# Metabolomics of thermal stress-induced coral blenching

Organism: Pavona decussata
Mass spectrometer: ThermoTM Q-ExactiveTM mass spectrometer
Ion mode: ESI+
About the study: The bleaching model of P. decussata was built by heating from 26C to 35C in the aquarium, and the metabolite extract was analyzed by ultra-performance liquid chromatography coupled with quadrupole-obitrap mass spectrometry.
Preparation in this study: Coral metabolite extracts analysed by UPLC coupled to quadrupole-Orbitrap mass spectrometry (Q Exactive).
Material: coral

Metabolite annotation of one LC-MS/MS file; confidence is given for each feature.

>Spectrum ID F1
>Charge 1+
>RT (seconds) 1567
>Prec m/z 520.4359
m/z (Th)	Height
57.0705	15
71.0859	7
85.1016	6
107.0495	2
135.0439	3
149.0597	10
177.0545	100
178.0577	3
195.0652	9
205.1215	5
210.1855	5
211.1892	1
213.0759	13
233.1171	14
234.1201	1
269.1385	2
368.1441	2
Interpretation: C32H58NO4+; most likely C32H54O4 as [M+NH4]+. No structure assigned.
Peak assignments: 57.0705: C4H9+; 71.0859: C5H11+; 85.1016: C6H13+; 149.0597: C9H9O2+; 177.0545: C10H9O3+; 195.0652: C10H11O4+; 210.1855: C13H24NO+; 233.1171: C14H17O3+

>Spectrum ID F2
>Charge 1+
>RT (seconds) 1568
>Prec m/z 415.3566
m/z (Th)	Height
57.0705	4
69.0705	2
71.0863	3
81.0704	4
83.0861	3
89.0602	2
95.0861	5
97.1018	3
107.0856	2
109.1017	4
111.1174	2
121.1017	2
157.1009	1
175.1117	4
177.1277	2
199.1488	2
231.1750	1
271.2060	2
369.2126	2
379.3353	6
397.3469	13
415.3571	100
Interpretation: C28H47O2+; most likely C28H46O2 as [M+H]+. No structure assigned.
Chance of each structure for C28H46O2 [M+H]+: CC(C)C(C)CCC(C)C1CCC2C3C(C=O)=C4CC(O)CCC4(C)C3CCC12C: 4%; 7-Ketocampesterol, CC(C)C(C)CCC(C)C1CCC2C3C(=O)C=C4CC(O)CCC4(C)C3CCC12C: 4%; CC(CCCC(C)(C)C)C1CCC2C3C(=O)C=C4CC(O)CCC4(C)C3CCC12C: 3%; not listed: 89%
Peak assignments: 57.0705: C4H9+; 69.0705: C5H9+; 71.0863: C5H11+; 81.0704: C6H9+; 83.0861: C6H11+; 95.0861: C7H11+; 97.1018: C7H13+; 107.0856: C8H11+; 109.1017: C8H13+; 111.1174: C8H15+; 121.1017: C9H13+; 157.1009: C12H13+; 175.1117: C12H15O+; 177.1277: C12H17O+; 199.1488: C15H19+; 231.1750: C16H23O+; 271.2060: C19H27O+; 379.3353: C28H43+ (2 H2O lost); 397.3469: C28H45O+ (H2O lost); 415.3571: C28H47O2+ (precursor)

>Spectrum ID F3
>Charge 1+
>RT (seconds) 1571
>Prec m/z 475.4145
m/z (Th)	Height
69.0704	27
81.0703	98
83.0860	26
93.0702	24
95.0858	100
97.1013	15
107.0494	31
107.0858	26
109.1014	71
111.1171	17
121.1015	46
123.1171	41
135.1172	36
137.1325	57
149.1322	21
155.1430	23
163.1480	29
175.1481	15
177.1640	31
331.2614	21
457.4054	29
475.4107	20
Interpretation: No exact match. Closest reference: Panaxatriol, CC1(C)CCCC(C)(C2CCC3(C)C2C(O)CC2C4(C)CCC(O)C(C)(C)C4C(O)CC23C)O1 ([M+H-H2O]+ 459.3833), shifted by +16.0313 (+CH4). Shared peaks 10, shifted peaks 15. That gives C31H55O3+. The scaffold is a hypothesis.
Peak assignments: 69.0704: C5H9+; 81.0703: C6H9+; 83.0860: C6H11+; 93.0702: C7H9+; 95.0858: C7H11+; 97.1013: C7H13+; 107.0858: C8H11+; 109.1014: C8H13+; 111.1171: C8H15+; 121.1015: C9H13+; 123.1171: C9H15+; 135.1172: C10H15+; 137.1325: C10H17+; 149.1322: C11H17+; 163.1480: C12H19+; 175.1481: C13H19+; 177.1640: C13H21+; 457.4054: C31H53O2+ (H2O lost); 475.4107: C31H55O3+ (precursor)

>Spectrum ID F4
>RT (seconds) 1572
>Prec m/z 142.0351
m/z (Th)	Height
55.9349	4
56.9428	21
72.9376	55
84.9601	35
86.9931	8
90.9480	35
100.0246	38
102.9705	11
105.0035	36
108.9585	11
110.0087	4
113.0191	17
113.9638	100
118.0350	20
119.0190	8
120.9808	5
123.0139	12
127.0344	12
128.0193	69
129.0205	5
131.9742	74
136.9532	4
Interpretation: Unassigned.

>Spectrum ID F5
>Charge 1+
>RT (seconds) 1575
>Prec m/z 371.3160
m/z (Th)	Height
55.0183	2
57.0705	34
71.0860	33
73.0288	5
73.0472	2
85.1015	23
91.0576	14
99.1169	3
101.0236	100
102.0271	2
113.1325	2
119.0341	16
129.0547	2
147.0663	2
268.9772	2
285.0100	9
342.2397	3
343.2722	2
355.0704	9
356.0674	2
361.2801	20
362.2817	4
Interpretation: C22H43O4+; most likely C22H42O4 as [M+H]+. No structure assigned.
Chance of each structure for C22H42O4 [M+H]+: 4-octadecoxy-4-oxobutanoic acid, CCCCCCCCCCCCCCCCCCOC(=O)CCC(=O)O: 14%; 1-O-ethyl 4-O-hexadecyl butanedioate, CCCCCCCCCCCCCCCCOC(=O)CCC(=O)OCC: 7%; not listed: 79%
Peak assignments: 57.0705: C4H9+; 71.0860: C5H11+; 73.0288: C3H5O2+; 85.1015: C6H13+; 101.0236: C4H5O3+; 119.0341: C4H7O4+

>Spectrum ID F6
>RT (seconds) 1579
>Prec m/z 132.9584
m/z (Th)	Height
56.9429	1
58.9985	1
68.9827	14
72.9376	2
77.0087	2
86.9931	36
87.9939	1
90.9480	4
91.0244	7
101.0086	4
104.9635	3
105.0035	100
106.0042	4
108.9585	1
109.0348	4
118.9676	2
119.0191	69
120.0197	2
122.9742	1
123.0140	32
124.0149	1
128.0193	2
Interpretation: Unknown.

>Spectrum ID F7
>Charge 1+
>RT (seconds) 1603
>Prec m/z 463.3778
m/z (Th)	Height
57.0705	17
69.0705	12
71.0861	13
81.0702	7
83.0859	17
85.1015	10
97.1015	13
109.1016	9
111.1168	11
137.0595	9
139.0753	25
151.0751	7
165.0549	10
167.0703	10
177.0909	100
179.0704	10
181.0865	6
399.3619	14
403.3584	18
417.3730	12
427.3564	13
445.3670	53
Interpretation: The ion is C29H51O4+.
Peak assignments: 57.0705: C4H9+; 69.0705: C5H9+; 71.0861: C5H11+; 81.0702: C6H9+; 83.0859: C6H11+; 85.1015: C6H13+; 97.1015: C7H13+; 109.1016: C8H13+; 111.1168: C8H15+; 137.0595: C8H9O2+; 139.0753: C8H11O2+; 151.0751: C9H11O2+; 165.0549: C9H9O3+; 167.0703: C9H11O3+; 177.0909: C11H13O2+; 179.0704: C10H11O3+; 181.0865: C10H13O3+; 399.3619: C28H47O+ (CH2O2 + H2O lost); 403.3584: C27H47O2+ (C2H4O2 lost); 417.3730: C28H49O2+ (CH2O2 lost); 427.3564: C29H47O2+ (2 H2O lost); 445.3670: C29H49O3+ (H2O lost)

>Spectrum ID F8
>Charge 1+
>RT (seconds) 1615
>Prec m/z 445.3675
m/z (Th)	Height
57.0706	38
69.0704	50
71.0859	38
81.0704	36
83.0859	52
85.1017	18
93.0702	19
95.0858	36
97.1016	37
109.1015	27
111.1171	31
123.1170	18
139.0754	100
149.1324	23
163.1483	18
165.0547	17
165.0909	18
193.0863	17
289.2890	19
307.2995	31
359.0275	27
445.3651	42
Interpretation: The ion is C29H49O3+.
Peak assignments: 57.0706: C4H9+; 69.0704: C5H9+; 71.0859: C5H11+; 81.0704: C6H9+; 83.0859: C6H11+; 85.1017: C6H13+; 93.0702: C7H9+; 95.0858: C7H11+; 97.1016: C7H13+; 109.1015: C8H13+; 111.1171: C8H15+; 123.1170: C9H15+; 139.0754: C8H11O2+; 149.1324: C11H17+; 163.1483: C12H19+; 165.0547: C9H9O3+; 165.0909: C10H13O2+; 193.0863: C11H13O3+; 289.2890: C21H37+; 307.2995: C21H39O+; 445.3651: C29H49O3+ (precursor)
